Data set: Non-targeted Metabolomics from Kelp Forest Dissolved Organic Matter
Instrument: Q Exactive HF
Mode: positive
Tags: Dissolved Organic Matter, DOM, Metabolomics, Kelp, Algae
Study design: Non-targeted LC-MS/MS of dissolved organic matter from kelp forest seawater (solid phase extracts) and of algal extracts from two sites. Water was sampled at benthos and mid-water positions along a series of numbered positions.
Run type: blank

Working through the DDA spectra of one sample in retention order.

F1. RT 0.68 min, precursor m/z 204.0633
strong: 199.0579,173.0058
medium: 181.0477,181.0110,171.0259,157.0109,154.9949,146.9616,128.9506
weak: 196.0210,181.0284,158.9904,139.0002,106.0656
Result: No annotation.

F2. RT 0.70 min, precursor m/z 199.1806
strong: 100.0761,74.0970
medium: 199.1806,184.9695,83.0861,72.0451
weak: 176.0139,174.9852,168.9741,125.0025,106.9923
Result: Peaks explained: 100.0761 C5H10NO+, 83.0861 C6H11+, 74.0970 C4H12N+. Ion C11H23N2O+, likely [M+H]+ of C11H22N2O; structure open. Class: Organic carbonic acids and derivatives.
Chance of each structure for C11H22N2O [M+H]+: 3-cyclohexyl-1,1-diethylurea, CCN(CC)C(=O)NC1CCCCC1, p=20%; other, p=80%

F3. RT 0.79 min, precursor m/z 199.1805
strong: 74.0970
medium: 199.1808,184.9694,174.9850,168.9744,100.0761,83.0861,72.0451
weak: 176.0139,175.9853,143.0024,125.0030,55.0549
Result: Fragments: 100.0761 C5H10NO+, 83.0861 C6H11+, 74.0970 C4H12N+, 72.0451 C3H6NO+. Ion C11H23N2O+, likely [M+H]+ of C11H22N2O; structure open. Class: Organic carbonic acids and derivatives.
Chance of each structure for C11H22N2O [M+H]+: 3-cyclohexyl-1,1-diethylurea, CCN(CC)C(=O)NC1CCCCC1, p=20%; other, p=80%

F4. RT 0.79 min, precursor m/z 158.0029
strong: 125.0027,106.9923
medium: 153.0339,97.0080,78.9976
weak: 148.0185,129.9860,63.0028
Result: No annotation.

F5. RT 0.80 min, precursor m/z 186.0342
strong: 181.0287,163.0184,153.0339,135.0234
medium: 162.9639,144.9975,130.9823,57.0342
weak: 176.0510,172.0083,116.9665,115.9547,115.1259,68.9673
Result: No annotation.

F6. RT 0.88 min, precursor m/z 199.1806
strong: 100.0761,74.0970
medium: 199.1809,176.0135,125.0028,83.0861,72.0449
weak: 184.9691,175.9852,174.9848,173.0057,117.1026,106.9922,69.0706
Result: Fragment formulas: 100.0761 C5H10NO+, 74.0970 C4H12N+. Ion C11H23N2O+, likely [M+H]+ of C11H22N2O; structure open. Class: Organic carbonic acids and derivatives.
Chance of each structure for C11H22N2O [M+H]+: 3-cyclohexyl-1,1-diethylurea, CCN(CC)C(=O)NC1CCCCC1, p=20%; other, p=80%

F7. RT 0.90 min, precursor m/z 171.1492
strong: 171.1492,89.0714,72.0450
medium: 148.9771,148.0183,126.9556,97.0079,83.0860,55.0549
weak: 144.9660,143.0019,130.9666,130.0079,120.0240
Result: Fragments: 89.0714 C3H9N2O+, 83.0860 C6H11+, 72.0450 C3H6NO+, 55.0549 C4H7+. Ion C9H19N2O+, likely [M+H]+ of C9H18N2O; structure open.
Chance of each structure for C9H18N2O [M+H]+: 3-Cyclohexyl-1,1-dimethylurea, CN(C)C(=O)NC1CCCCC1, p=25%; other, p=75%

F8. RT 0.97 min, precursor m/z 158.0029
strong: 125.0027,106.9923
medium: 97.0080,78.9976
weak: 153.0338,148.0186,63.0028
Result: No annotation.

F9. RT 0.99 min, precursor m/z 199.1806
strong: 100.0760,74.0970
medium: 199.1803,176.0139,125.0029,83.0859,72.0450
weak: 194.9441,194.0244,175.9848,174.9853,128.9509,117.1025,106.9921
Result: Main product ions: 100.0760 C5H10NO+, 74.0970 C4H12N+. Ion C11H23N2O+, likely [M+H]+ of C11H22N2O; structure open. Class: Organic carbonic acids and derivatives.
Chance of each structure for C11H22N2O [M+H]+: 3-cyclohexyl-1,1-diethylurea, CCN(CC)C(=O)NC1CCCCC1, p=45%; other, p=55%

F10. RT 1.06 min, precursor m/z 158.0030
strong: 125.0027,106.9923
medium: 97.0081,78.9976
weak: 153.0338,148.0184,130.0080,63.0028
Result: Not annotated.

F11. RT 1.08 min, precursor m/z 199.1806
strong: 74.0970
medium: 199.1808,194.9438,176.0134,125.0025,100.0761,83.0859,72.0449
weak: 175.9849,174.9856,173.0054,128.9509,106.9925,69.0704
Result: Main product ions: 100.0761 C5H10NO+, 83.0859 C6H11+, 74.0970 C4H12N+, 72.0449 C3H6NO+. Ion C11H23N2O+, likely [M+H]+ of C11H22N2O; structure open. Class: Organic carbonic acids and derivatives.
Chance of each structure for C11H22N2O [M+H]+: 3-cyclohexyl-1,1-diethylurea, CCN(CC)C(=O)NC1CCCCC1, p=45%; other, p=55%

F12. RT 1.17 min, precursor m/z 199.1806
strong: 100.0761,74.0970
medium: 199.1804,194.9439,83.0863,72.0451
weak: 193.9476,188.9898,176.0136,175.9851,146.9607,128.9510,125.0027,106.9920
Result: Fragments: 100.0761 C5H10NO+, 83.0863 C6H11+, 74.0970 C4H12N+. Ion C11H23N2O+, likely [M+H]+ of C11H22N2O; structure open. Class: Organic carbonic acids and derivatives.
Chance of each structure for C11H22N2O [M+H]+: 3-cyclohexyl-1,1-diethylurea, CCN(CC)C(=O)NC1CCCCC1, p=45%; other, p=55%

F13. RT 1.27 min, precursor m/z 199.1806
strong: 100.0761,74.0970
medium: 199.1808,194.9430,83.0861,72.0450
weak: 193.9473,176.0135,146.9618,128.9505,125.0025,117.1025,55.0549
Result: Main product ions: 100.0761 C5H10NO+, 83.0861 C6H11+, 74.0970 C4H12N+. Ion C11H23N2O+, likely [M+H]+ of C11H22N2O; structure open. Class: Organic carbonic acids and derivatives.
Chance of each structure for C11H22N2O [M+H]+: 3-cyclohexyl-1,1-diethylurea, CCN(CC)C(=O)NC1CCCCC1, p=45%; other, p=55%

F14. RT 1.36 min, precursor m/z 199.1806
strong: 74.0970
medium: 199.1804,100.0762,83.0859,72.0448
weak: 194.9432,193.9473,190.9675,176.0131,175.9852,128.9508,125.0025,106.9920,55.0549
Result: Assigned ions: 100.0762 C5H10NO+, 74.0970 C4H12N+, 72.0448 C3H6NO+. Ion C11H23N2O+, likely [M+H]+ of C11H22N2O; structure open. Class: Organic carbonic acids and derivatives.
Chance of each structure for C11H22N2O [M+H]+: 3-cyclohexyl-1,1-diethylurea, CCN(CC)C(=O)NC1CCCCC1, p=20%; other, p=80%

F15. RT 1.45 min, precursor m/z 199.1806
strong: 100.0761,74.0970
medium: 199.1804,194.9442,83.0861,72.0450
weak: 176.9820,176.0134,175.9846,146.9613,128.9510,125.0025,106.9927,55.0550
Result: Peaks explained: 100.0761 C5H10NO+, 74.0970 C4H12N+. Ion C11H23N2O+, likely [M+H]+ of C11H22N2O; structure open. Class: Organic carbonic acids and derivatives.
Chance of each structure for C11H22N2O [M+H]+: 3-cyclohexyl-1,1-diethylurea, CCN(CC)C(=O)NC1CCCCC1, p=45%; other, p=55%

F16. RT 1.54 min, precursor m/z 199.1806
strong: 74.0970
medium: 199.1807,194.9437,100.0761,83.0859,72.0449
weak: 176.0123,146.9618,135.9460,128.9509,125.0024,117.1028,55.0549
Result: Main product ions: 100.0761 C5H10NO+, 83.0859 C6H11+, 74.0970 C4H12N+. Ion C11H23N2O+, likely [M+H]+ of C11H22N2O; structure open. Class: Organic carbonic acids and derivatives.
Chance of each structure for C11H22N2O [M+H]+: 3-cyclohexyl-1,1-diethylurea, CCN(CC)C(=O)NC1CCCCC1, p=45%; other, p=55%

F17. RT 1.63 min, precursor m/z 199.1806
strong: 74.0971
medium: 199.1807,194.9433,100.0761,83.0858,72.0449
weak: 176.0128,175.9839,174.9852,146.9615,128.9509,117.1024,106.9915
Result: Peaks explained: 100.0761 C5H10NO+, 74.0971 C4H12N+. Ion C11H23N2O+, likely [M+H]+ of C11H22N2O; structure open. Class: Organic carbonic acids and derivatives.
Chance of each structure for C11H22N2O [M+H]+: 3-cyclohexyl-1,1-diethylurea, CCN(CC)C(=O)NC1CCCCC1, p=45%; other, p=55%

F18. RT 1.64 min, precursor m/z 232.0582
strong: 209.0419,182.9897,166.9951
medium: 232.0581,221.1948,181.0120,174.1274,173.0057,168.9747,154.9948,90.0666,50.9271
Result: Unknown.

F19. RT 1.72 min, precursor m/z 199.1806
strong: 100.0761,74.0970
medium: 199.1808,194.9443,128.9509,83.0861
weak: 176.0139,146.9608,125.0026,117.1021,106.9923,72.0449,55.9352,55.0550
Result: Assigned ions: 100.0761 C5H10NO+, 83.0861 C6H11+, 74.0970 C4H12N+, 72.0449 C3H6NO+. Ion C11H23N2O+, likely [M+H]+ of C11H22N2O; structure open. Class: Organic carbonic acids and derivatives.
Chance of each structure for C11H22N2O [M+H]+: 3-cyclohexyl-1,1-diethylurea, CCN(CC)C(=O)NC1CCCCC1, p=45%; other, p=55%

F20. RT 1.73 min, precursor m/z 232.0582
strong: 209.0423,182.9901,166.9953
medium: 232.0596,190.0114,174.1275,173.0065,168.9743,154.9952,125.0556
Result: Unassigned.

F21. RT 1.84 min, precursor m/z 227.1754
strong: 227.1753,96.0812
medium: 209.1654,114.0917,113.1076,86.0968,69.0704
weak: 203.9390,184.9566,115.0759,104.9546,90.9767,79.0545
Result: Fragments: 209.1654 C12H21N2O+, 114.0917 C6H12NO+, 113.1076 C6H13N2+, 96.0812 C6H10N+. The ion is C12H23N2O2+.

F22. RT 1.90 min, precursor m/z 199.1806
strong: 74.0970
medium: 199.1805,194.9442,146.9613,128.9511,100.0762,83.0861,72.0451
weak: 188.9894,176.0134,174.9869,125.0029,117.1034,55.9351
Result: Fragment formulas: 100.0762 C5H10NO+, 83.0861 C6H11+, 74.0970 C4H12N+. Ion C11H23N2O+, likely [M+H]+ of C11H22N2O; structure open. Class: Organic carbonic acids and derivatives.
Chance of each structure for C11H22N2O [M+H]+: 3-cyclohexyl-1,1-diethylurea, CCN(CC)C(=O)NC1CCCCC1, p=45%; other, p=55%

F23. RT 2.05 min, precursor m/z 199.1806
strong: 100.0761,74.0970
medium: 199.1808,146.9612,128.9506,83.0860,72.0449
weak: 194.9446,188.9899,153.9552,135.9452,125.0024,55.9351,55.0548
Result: Peaks explained: 100.0761 C5H10NO+, 83.0860 C6H11+, 74.0970 C4H12N+, 72.0449 C3H6NO+. Ion C11H23N2O+, likely [M+H]+ of C11H22N2O; structure open. Class: Organic carbonic acids and derivatives.
Chance of each structure for C11H22N2O [M+H]+: 3-cyclohexyl-1,1-diethylurea, CCN(CC)C(=O)NC1CCCCC1, p=20%; other, p=80%

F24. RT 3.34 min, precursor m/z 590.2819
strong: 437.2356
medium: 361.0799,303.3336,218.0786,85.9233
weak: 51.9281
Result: Unknown.

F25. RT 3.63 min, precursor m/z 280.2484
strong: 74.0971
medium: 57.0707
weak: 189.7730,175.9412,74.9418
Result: No annotation.

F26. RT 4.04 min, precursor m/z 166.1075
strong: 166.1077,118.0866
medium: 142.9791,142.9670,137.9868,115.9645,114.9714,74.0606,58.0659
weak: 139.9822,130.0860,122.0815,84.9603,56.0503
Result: Fragment formulas: 118.0866 C5H12NO2+, 74.0606 C3H8NO+, 58.0659 C3H8N+, 56.0503 C3H6N+. The ion is C6H16NO4+.
Chance of each structure for C6H15NO4 [M+H]+: 2-hydroxy-N,N-bis(2-hydroxyethyl)ethanamine oxide, [O-][N+](CCO)(CCO)CCO, p=45%; other, p=55%

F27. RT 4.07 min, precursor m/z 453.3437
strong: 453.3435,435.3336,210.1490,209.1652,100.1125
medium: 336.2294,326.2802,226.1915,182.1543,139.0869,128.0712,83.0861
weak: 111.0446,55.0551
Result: Peaks explained: 435.3336 C24H43N4O3+, 210.1490 C12H20NO2+, 209.1652 C12H21N2O+, 100.1125 C6H14N+. The ion is C24H45N4O4+. Class: Lactams.

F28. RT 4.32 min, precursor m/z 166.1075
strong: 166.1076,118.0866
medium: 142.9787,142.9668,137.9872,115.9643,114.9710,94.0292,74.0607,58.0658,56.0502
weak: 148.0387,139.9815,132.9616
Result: Assigned ions: 118.0866 C5H12NO2+, 74.0607 C3H8NO+. The ion is C6H16NO4+.
Chance of each structure for C6H15NO4 [M+H]+: 2-hydroxy-N,N-bis(2-hydroxyethyl)ethanamine oxide, [O-][N+](CCO)(CCO)CCO, p=45%; other, p=55%

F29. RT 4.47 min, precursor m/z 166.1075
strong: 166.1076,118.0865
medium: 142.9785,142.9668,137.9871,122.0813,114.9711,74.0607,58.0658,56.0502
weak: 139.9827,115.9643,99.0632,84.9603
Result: Peaks explained: 118.0865 C5H12NO2+, 74.0607 C3H8NO+, 56.0502 C3H6N+. The ion is C6H16NO4+.
Chance of each structure for C6H15NO4 [M+H]+: 2-hydroxy-N,N-bis(2-hydroxyethyl)ethanamine oxide, [O-][N+](CCO)(CCO)CCO, p=45%; other, p=55%

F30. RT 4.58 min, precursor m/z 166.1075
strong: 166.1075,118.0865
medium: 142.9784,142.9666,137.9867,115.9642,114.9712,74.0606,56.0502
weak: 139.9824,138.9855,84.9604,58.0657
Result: Fragments: 118.0865 C5H12NO2+, 56.0502 C3H6N+. The ion is C6H16NO4+.
Chance of each structure for C6H15NO4 [M+H]+: 2-hydroxy-N,N-bis(2-hydroxyethyl)ethanamine oxide, [O-][N+](CCO)(CCO)CCO, p=45%; other, p=55%

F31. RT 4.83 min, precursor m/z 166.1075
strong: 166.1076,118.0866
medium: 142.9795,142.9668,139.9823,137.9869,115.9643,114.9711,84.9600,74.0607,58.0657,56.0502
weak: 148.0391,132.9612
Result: Main product ions: 118.0866 C5H12NO2+, 74.0607 C3H8NO+, 58.0657 C3H8N+, 56.0502 C3H6N+. The ion is C6H16NO4+.
Chance of each structure for C6H15NO4 [M+H]+: 2-hydroxy-N,N-bis(2-hydroxyethyl)ethanamine oxide, [O-][N+](CCO)(CCO)CCO, p=45%; other, p=55%

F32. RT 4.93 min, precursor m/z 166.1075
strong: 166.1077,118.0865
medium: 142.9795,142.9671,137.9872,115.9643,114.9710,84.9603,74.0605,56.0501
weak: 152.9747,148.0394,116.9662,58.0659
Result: Peaks explained: 118.0865 C5H12NO2+, 56.0501 C3H6N+. The ion is C6H16NO4+.
Chance of each structure for C6H15NO4 [M+H]+: 2-hydroxy-N,N-bis(2-hydroxyethyl)ethanamine oxide, [O-][N+](CCO)(CCO)CCO, p=45%; other, p=55%

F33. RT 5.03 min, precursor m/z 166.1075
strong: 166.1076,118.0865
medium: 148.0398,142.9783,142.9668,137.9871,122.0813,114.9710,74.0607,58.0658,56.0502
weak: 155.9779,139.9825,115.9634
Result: The ion is C6H16NO4+.
Chance of each structure for C6H15NO4 [M+H]+: 2-hydroxy-N,N-bis(2-hydroxyethyl)ethanamine oxide, [O-][N+](CCO)(CCO)CCO, p=45%; other, p=55%
